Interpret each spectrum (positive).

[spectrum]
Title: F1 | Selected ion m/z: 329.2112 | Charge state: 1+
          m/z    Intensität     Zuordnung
      81.0701            26       C6H9+
      93.0700            19       C7H9+
      95.0857            21      C7H11+
     105.0700            16       C8H9+
     107.0857            22      C8H11+
     109.1013            19      C8H13+
     119.0857            21      C9H11+
     121.1013            22      C9H13+
     131.0856            18     C10H11+
     133.1012            23     C10H13+
     145.1015            19     C11H13+
     149.0963            20    C10H13O+
     157.1016            16     C12H13+
     159.1171            18     C12H15+
     183.1167            17     C14H15+
     185.1325            15     C14H17+
     237.1648            19     C18H21+
     255.1749            18    C18H23O+
     269.1894            17    C19H25O+
     297.1852            38
     311.2007            16   C21H27O2+
     329.2113           100 C21H29O3+ precursor
Annotation: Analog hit: FA 20:5;O | [M+H-H2O]+ | delta +27.9949 | +CO. That gives C21H29O3+. Treat the relationship as a lead only. RT 624 s.

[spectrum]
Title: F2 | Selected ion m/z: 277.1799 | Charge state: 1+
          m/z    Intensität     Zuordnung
      95.0855             8      C7H11+
     119.0857             8      C9H11+
     121.1012             8      C9H13+
     133.1012            10     C10H13+
     145.1014             6     C11H13+
     147.0806             7    C10H11O+
     149.0962             7    C10H13O+
     157.1015             6     C12H13+
     161.0963            48    C11H13O+
     163.1117             7    C11H15O+
     175.1119             7    C12H15O+
     179.1067             7   C11H15O2+
     185.1323             8
     189.0912            16   C12H13O2+
     199.1485             7     C15H19+
     203.1069            14   C13H15O2+
     203.1432            71    C14H19O+
     217.1590            67    C15H21O+
     221.1174            33   C13H17O3+
     221.1515             8
     245.1538            59   C16H21O2+
     277.1803           100 C17H25O3+ precursor
Annotation: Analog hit: Canangalia H | COC(=O)C=C(C)CCC1C(C)(O)CCC(O)C1(C)C | [M+H-2H2O]+ | delta +27.9949 | +CO. That gives C17H25O3+. The formula is firmer than the structure. RT 628 s.

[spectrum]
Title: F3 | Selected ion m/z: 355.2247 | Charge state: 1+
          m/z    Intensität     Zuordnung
      81.0701             3
      83.0857            21      C6H11+
      93.0700             2
      95.0856             3
      98.9842            30      H4O4P+
     101.0961            24     C6H13O+
     107.0856             4      C8H11+
     109.1012             3
     119.0858             3
     123.0442             4     C7H7O2+
     124.9999             8    C2H6O4P+
     133.1012             3
     143.0105            18    C2H8O5P+
     143.1068             2
     149.0962             5    C10H13O+
     151.1119             4    C10H15O+
     199.0731           100   C6H16O5P+
     205.1225             3
     255.1358            27  C10H24O5P+
     299.1623            13  C12H28O6P+
     355.2265            13 C16H36O6P+ precursor
Annotation: Ion C16H36O6P+, likely [M+H]+ of C16H35O6P; structure open. RT 616 s.
Ranked candidates for C16H35O6P [M+H]+: CCCCOCCOP(=O)(OCCCC)OCCOCCCC (in silico): 22% | none of these: 78%

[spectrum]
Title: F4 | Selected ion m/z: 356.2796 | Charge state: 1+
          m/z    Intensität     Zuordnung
      81.0701            74       C6H9+
      89.0598            36
      93.0700            62       C7H9+
      95.0857            87      C7H11+
     105.0698            43       C8H9+
     107.0856           100      C8H11+
     109.1013            88      C8H13+
     119.0856            61      C9H11+
     121.0650            80      C8H9O+
     121.1015            57      C9H13+
     133.1013            58     C10H13+
     135.1165            43     C10H15+
     145.1018            47     C11H13+
     149.0965            46    C10H13O+
     151.1120            76    C10H15O+
     159.1169            38     C12H15+
     165.0912            78   C10H13O2+
     171.1173            44     C13H15+
     227.1276            95   C12H19O4+
     283.2059            36
     318.2403            47
     339.1921            48
Annotation: Tentative composition C20H38NO4+. RT 624 s.

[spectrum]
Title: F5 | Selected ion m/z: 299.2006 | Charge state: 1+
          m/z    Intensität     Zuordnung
      81.0701            11       C6H9+
      83.0857             8      C6H11+
      85.0649             8      C5H9O+
      95.0856            12      C7H11+
     107.0856            40      C8H11+
     109.1012            13      C8H13+
     119.0856            10      C9H11+
     133.1013            11     C10H13+
     149.0962            26    C10H13O+
     151.1119            10    C10H15O+
     159.1170             8     C12H15+
     171.1172             9     C13H15+
     173.1325             9     C13H17+
     183.1169            10     C14H15+
     197.1325            13     C15H17+
     211.1482             9     C16H19+
     215.1797            57     C16H23+
     239.1797            56     C18H23+
     253.1954            16     C19H25+
     257.1902           100    C18H25O+
     281.1898            19    C20H25O+
     299.2008            54 C20H27O2+ precursor
Annotation: Composition C20H27O2+; not identified further. RT 622 s.

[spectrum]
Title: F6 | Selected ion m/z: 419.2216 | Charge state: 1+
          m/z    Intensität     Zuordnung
      81.0701             9       C6H9+
      93.0700             9       C7H9+
      95.0493             9      C6H7O+
      95.0857             9      C7H11+
     107.0855            16      C8H11+
     109.1016             9      C8H13+
     119.0856             8      C9H11+
     121.1013            10      C9H13+
     133.1013             7     C10H13+
     149.0963             9    C10H13O+
     151.1120             8    C10H15O+
     197.0962            11    C14H13O+
     239.1068            11   C16H15O2+
     271.1332            30   C17H19O3+
     287.1420             7
     302.1657            13
     303.1742             7    C22H23O+
     329.1526            10
     344.1775            16  C24H24O2+•
     345.1852            50   C24H25O2+
     359.2003            16   C25H27O2+
     387.1957           100   C26H27O3+
Annotation: Composition C27H31O4+; not identified further. RT 627 s.

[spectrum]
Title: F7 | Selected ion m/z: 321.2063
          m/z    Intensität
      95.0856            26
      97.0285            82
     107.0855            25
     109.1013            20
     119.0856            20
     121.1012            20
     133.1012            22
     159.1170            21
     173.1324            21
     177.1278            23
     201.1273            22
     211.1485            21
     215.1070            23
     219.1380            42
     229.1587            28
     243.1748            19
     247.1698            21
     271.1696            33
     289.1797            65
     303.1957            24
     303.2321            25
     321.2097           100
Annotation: No confident match or formula. RT 614 s.

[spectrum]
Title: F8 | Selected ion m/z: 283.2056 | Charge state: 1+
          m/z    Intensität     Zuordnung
     107.0856            11      C8H11+
     114.9614             5
     133.1012            10     C10H13+
     135.1167             5     C10H15+
     143.0856             4     C11H11+
     149.0962            10    C10H13O+
     157.1013             6     C12H13+
     171.1169             7     C13H15+
     185.1326             5     C14H17+
     197.1325             9     C15H17+
     199.1120             5    C14H15O+
     199.1483             9     C15H19+
     211.1484             5     C16H19+
     223.1484             7     C17H19+
     225.1637             8     C17H21+
     239.1793             6     C18H23+
     240.1513             5   C17H20O+•
     240.1874            13    C18H24+•
     241.1586            21    C17H21O+
     241.1952            46     C18H25+
     265.1952            10     C20H25+
     283.2060           100 C20H27O+ precursor
Annotation: Composition C20H27O+; not identified further. RT 627 s.

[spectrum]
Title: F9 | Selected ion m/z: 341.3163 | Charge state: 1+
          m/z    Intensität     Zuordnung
     142.1591            41     C9H20N+
     170.1540            43   C10H20NO+
     172.1696            50   C10H22NO+
     184.1696             5   C11H22NO+
     212.1645            92  C12H22NO2+
     313.3214           100  C19H41N2O+
     341.3163            12 C20H41N2O2+ precursor
Annotation: Composition C20H41N2O2+; not identified further. RT 628 s.

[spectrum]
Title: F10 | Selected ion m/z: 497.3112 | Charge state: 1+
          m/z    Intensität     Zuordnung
      81.0702            26       C6H9+
      83.0494            37      C5H7O+
      93.0700            25       C7H9+
      95.0855            23      C7H11+
     107.0856            32      C8H11+
     109.0649            21      C7H9O+
     109.1013           100      C8H13+
     119.0857            20      C9H11+
     121.1012            25      C9H13+
     123.1169            20      C9H15+
     135.0804            21     C9H11O+
     145.1013            34     C11H13+
     151.1119            26    C10H15O+
     159.1168            25     C12H15+
     187.1119            21    C13H15O+
     193.1588            32    C13H21O+
     205.1223            22   C13H17O2+
     229.1228            26   C15H17O2+
     285.1852            23
     303.1961            21   C19H27O3+
     393.2277            45   C22H33O6+
     461.2878            42
Annotation: Composition C27H45O8+; not identified further. RT 612 s.

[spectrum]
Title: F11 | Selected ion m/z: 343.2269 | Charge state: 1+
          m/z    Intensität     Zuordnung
      81.0701            19       C6H9+
      93.0700            16       C7H9+
      95.0856            21      C7H11+
      97.0649            16      C6H9O+
     101.0599            16     C5H9O2+
     105.0336            43      C7H5O+
     105.0701            12       C8H9+
     107.0856            14      C8H11+
     109.1014            16      C8H13+
     119.0856            14      C9H11+
     121.1013            12      C9H13+
     129.0547            95     C6H9O3+
     133.1012            12     C10H13+
     163.0755            53   C10H11O2+
     196.0971            12
     213.1678            13
     231.1383            14   C15H19O2+
     241.1225           100   C16H17O2+
     298.2743            30
     311.1646            96
     315.3281            24
     343.2265            15 C22H31O3+ precursor
Annotation: Composition C22H31O3+; not identified further. RT 625 s.

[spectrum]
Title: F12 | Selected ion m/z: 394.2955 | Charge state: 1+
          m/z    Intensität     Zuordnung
      81.0702            69       C6H9+
      91.0543            51       C7H7+
      93.0701            63       C7H9+
      95.0856            86      C7H11+
     105.0701            58       C8H9+
     107.0856           100      C8H11+
     109.1014            75      C8H13+
     117.0547            58     C5H9O3+
     119.0857            78      C9H11+
     121.1015            64      C9H13+
     131.0856            53     C10H11+
     133.1014            68     C10H13+
     135.0806            49     C9H11O+
     135.1170            50     C10H15+
     145.1015            61     C11H13+
     149.0961            58    C10H13O+
     157.1014            69     C12H13+
     159.1172            51     C12H15+
     183.1166            54     C14H15+
     299.2007            56   C20H27O2+
     317.1747            46
     345.2066            60
Annotation: Composition C23H40NO4+; not identified further. RT 610 s.

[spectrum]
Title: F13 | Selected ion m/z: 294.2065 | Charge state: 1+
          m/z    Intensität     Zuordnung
     161.0963            32    C11H13O+
     165.0548            17     C9H9O3+
     175.1119             9    C12H15O+
     179.1068             7   C11H15O2+
     203.1067            41
     221.1174           100   C13H17O3+
     277.1800             3
Annotation: Composition C17H28NO3+; not identified further. RT 617 s.

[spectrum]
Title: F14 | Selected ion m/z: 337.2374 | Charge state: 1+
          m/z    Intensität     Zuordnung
      81.0701             3
      93.0699             3
      95.0857             2
     107.0856            23      C8H11+
     109.1013            20      C8H13+
     121.1012             2
     123.1169             6      C9H15+
     127.1118           100     C8H15O+
     133.1012             4     C10H13+
     149.0962             4    C10H13O+
     151.1119            26    C10H15O+
     157.1015             2
     169.1224             7   C10H17O2+
     171.1170             2
     185.1328             3
     187.1328             3
     199.1481             2
     241.1952            12     C18H25+
     259.2058             5    C18H27O+
     277.1725             6
     283.2058            10    C20H27O+
     319.1826             6
Annotation: Composition C20H33O4+; not identified further. RT 629 s.

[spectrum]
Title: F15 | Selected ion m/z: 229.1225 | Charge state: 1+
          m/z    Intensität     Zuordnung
      81.0336            71      C5H5O+
      95.0491             5      C6H7O+
      95.0855             5      C7H11+
     105.0699            15       C8H9+
     119.0856            18      C9H11+
     123.0804             5     C8H11O+
     131.0856             4     C10H11+
     133.1012            15     C10H13+
     143.0856             5     C11H11+
     145.0648             7     C10H9O+
     159.0806             4    C11H11O+
     159.1169             8     C12H15+
     161.0961            60    C11H13O+
     169.1011             4     C13H13+
     171.0804             4    C12H11O+
     183.1168             3     C14H15+
     185.0961            30    C13H13O+
     187.0762             3   C12H11O2+
     187.1117            33    C13H15O+
     200.1195             4
     214.0989            28  C14H14O2+•
     229.1225           100 C15H17O2+ precursor
Annotation: Composition C15H17O2+; not identified further. RT 607 s.

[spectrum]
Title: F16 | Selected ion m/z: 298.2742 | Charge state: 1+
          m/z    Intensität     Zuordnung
      81.0701            89       C6H9+
      83.0857            44      C6H11+
      93.0699            21       C7H9+
      95.0855           100      C7H11+
      97.1013            48      C7H13+
     107.0854            29      C8H11+
     109.1013            66      C8H13+
     119.0858            28      C9H11+
     121.1013            37      C9H13+
     123.0442            23
     123.1170            35      C9H15+
     133.1013            31     C10H13+
     135.1169            33     C10H15+
     137.1325            20     C10H17+
     147.1167            27     C11H15+
     155.1429            20    C10H19O+
     161.1326            23     C12H17+
     245.2266            68     C18H29+
     263.2372            92    C18H31O+
     280.2352            43
     280.2640            72   C18H34NO+
     298.2743            33 C18H36NO2+ precursor
Annotation: Composition C18H36NO2+; not identified further. Likely class: Fatty Acyls. RT 627 s.

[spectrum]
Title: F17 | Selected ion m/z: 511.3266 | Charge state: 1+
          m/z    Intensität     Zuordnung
      81.0700            22       C6H9+
      83.0494            14      C5H7O+
      93.0700            23       C7H9+
      95.0491            24      C6H7O+
      95.0854            16      C7H11+
     105.0702            17       C8H9+
     107.0856            37      C8H11+
     109.0650            24      C7H9O+
     109.1013           100      C8H13+
     119.0856            20      C9H11+
     121.1013            20      C9H13+
     131.0856            14     C10H11+
     133.1012            16     C10H13+
     135.0804            19     C9H11O+
     137.0597            16     C8H9O2+
     145.1014            18     C11H13+
     149.0960            14    C10H13O+
     151.1117            17    C10H15O+
     159.1169            16     C12H15+
     169.0856            15    C9H13O3+
     183.1164            14     C14H15+
     193.1589            15    C13H21O+
Annotation: Composition C28H47O8+; not identified further. RT 608 s.

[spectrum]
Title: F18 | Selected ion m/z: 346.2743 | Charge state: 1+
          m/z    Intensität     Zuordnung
      93.0700             4       C7H9+
     107.0856            35      C8H11+
     109.1013            21      C8H13+
     119.0857             5      C9H11+
     133.1012            11     C10H13+
     135.1169             5     C10H15+
     149.0962            16    C10H13O+
     151.1119            69    C10H15O+
     157.1012             6     C12H13+
     171.1170             9     C13H15+
     185.1326             8     C14H17+
     199.1483             7     C15H19+
     211.1489             6
     215.1796             5     C16H23+
     239.1797             5
     240.1875             6
     241.1601             6
     241.1953            81     C18H25+
     259.2059            29    C18H27O+
     265.1970             5
     283.2059           100    C20H27O+
     301.2164            45   C20H29O2+
Annotation: Composition C22H36NO2+; not identified further. RT 628 s.

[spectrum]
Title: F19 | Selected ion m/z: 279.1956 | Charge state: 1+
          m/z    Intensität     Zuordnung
      81.0701            34       C6H9+
      91.0543            55       C7H7+
      93.0700            36       C7H9+
      95.0857            27      C7H11+
     105.0700            25       C8H9+
     107.0857            22      C8H11+
     117.0701            27       C9H9+
     119.0857            29      C9H11+
     123.0804            27     C8H11O+
     131.0856            57     C10H11+
     133.1013            25     C10H13+
     135.0806            20     C9H11O+
     145.1013            37     C11H13+
     159.1167            24     C12H15+
     171.1167            26
     173.1326            37     C13H17+
     197.1326            45     C15H17+
     215.1433            33    C15H19O+
     219.1747            36    C15H23O+
     238.1885            81
     247.1696           100   C16H23O2+
     279.1966            24 C17H27O3+ precursor
Annotation: Composition C17H27O3+; not identified further. RT 623 s.

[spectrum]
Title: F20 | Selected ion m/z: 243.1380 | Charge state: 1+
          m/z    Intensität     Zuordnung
      91.0543             3
      95.0492            64      C6H7O+
     109.0649             3
     119.0857            43      C9H11+
     125.0599             2
     131.0857             3
     137.0598             2
     143.0857             5     C11H11+
     155.0857             3
     157.1014             7     C12H13+
     159.0807            20    C11H11O+
     159.1169             8     C12H15+
     161.0964             5    C11H13O+
     168.0935             4
     173.1328             3
     183.1171             7     C14H15+
     185.0963             4    C13H13O+
     199.1119             3
     200.1197            11   C14H16O+•
     201.0907             4   C13H13O2+
     201.1275            93    C14H17O+
     243.1383           100 C16H19O2+ precursor
Annotation: Composition C16H19O2+; not identified further. RT 625 s.

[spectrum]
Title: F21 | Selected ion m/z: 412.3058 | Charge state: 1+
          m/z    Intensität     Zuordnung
      79.0545            51       C6H7+
      81.0701            63       C6H9+
      91.0543            73       C7H7+
      93.0699            64       C7H9+
      95.0856            48      C7H11+
     105.0699            66       C8H9+
     107.0855            73      C8H11+
     117.0699            87       C9H9+
     119.0856            71      C9H11+
     129.0699            55      C10H9+
     131.0856            79     C10H11+
     133.1013            79     C10H13+
     143.0856            59     C11H11+
     145.1013            67     C11H13+
     157.1014            79     C12H13+
     159.1170            75     C12H15+
     161.0962            73    C11H13O+
     169.1011            49     C13H13+
     183.1169           100     C14H15+
     201.1275            89    C14H17O+
     317.2119            86   C20H29O3+
     349.2384            56   C21H33O4+
Annotation: Composition C23H42NO5+; not identified further. RT 622 s.

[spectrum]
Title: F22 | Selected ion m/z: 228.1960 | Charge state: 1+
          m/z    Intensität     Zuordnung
      81.0701            38       C6H9+
      83.0857            35      C6H11+
      93.0700            12       C7H9+
      95.0856           100      C7H11+
      97.0650             8      C6H9O+
      97.1013            27      C7H13+
     100.1121            14     C6H14N+
     101.1155            15
     107.0855             9      C8H11+
     109.1013            63      C8H13+
     111.0805            11     C7H11O+
     119.0856            19      C9H11+
     123.1169             8      C9H15+
     133.1013            22     C10H13+
     137.0963            10
     147.1169            13     C11H15+
     149.1325             8     C11H17+
     151.1483            11     C11H19+
     175.1483            77     C13H19+
     193.1588            33    C13H21O+
     211.1692            12   C13H23O2+
     228.1970            13 C13H26NO2+ precursor
Annotation: Composition C13H26NO2+; not identified further. Likely class: Fatty Acyls. RT 609 s.

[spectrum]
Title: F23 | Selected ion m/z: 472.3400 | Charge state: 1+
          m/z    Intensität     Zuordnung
      81.0702            24       C6H9+
      83.0857            24      C6H11+
      93.0699            31       C7H9+
      95.0494            20      C6H7O+
      95.0856            33      C7H11+
     105.0700            26       C8H9+
     107.0856            46      C8H11+
     109.0650            20      C7H9O+
     109.1014            36      C8H13+
     119.0857            33      C9H11+
     121.1013            30      C9H13+
     123.0803            21     C8H11O+
     133.1015            28     C10H13+
     135.0806            21     C9H11O+
     149.0962            22    C10H13O+
     151.1117            24    C10H15O+
     157.1009            27     C12H13+
     159.1166            21     C12H15+
     161.0955            22    C11H13O+
     199.0731           100 C11H12NaO2+
     299.1622            78 C17H24NaO3+
     399.2517            57 C23H36NaO4+
Annotation: Composition C27H47NNaO4+; not identified further. This ion alone may not settle the call. RT 621 s.

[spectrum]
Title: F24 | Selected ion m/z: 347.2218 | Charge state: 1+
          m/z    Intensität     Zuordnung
      81.0701            33       C6H9+
      93.0700            34       C7H9+
     107.0856            58      C8H11+
     119.0857            35      C9H11+
     121.1013            34      C9H13+
     131.0856            32     C10H11+
     133.1013            44     C10H13+
     149.0962            62    C10H13O+
     151.1119            38    C10H15O+
     159.1170            65     C12H15+
     161.0963            32    C11H13O+
     163.1118            32    C11H15O+
     175.1119            71    C12H15O+
     201.1275            74    C14H17O+
     237.1640            45     C18H21+
     242.1988            33
     255.1745           100    C18H23O+
     284.2104            41
     297.1853            59   C20H25O2+
     311.2010            39   C21H27O2+
     329.2118            50   C21H29O3+
     347.2218            43 C21H31O4+ precursor
Annotation: Composition C21H31O4+; not identified further. RT 619 s.

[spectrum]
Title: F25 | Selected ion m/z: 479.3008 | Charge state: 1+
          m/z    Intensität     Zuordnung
      81.0701            25       C6H9+
      83.0493            38      C5H7O+
      93.0700            22       C7H9+
     105.0700            14       C8H9+
     107.0856            22      C8H11+
     109.0650            16      C7H9O+
     109.1013           100      C8H13+
     121.1012            18      C9H13+
     123.1169            22      C9H15+
     133.0649            15      C9H9O+
     145.1013            34     C11H13+
     147.0806            14    C10H11O+
     151.1119            21    C10H15O+
     159.1170            23     C12H15+
     187.1118            16    C13H15O+
     193.1589            42    C13H21O+
     195.0030            19
     201.1275            14    C14H17O+
     205.1225            20   C13H17O2+
     229.1227            16   C15H17O2+
     285.2424            14   C17H33O3+
     393.2276            14   C22H33O6+
Annotation: Composition C27H43O7+; not identified further. RT 611 s.

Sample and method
Source given for the study: Ocean Environmental Samples
Mass spectrometer: Q Exactive
Study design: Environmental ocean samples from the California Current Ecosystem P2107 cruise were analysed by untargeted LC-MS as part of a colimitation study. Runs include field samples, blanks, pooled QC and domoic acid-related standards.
Sample: method: Q Exactive
Dataset: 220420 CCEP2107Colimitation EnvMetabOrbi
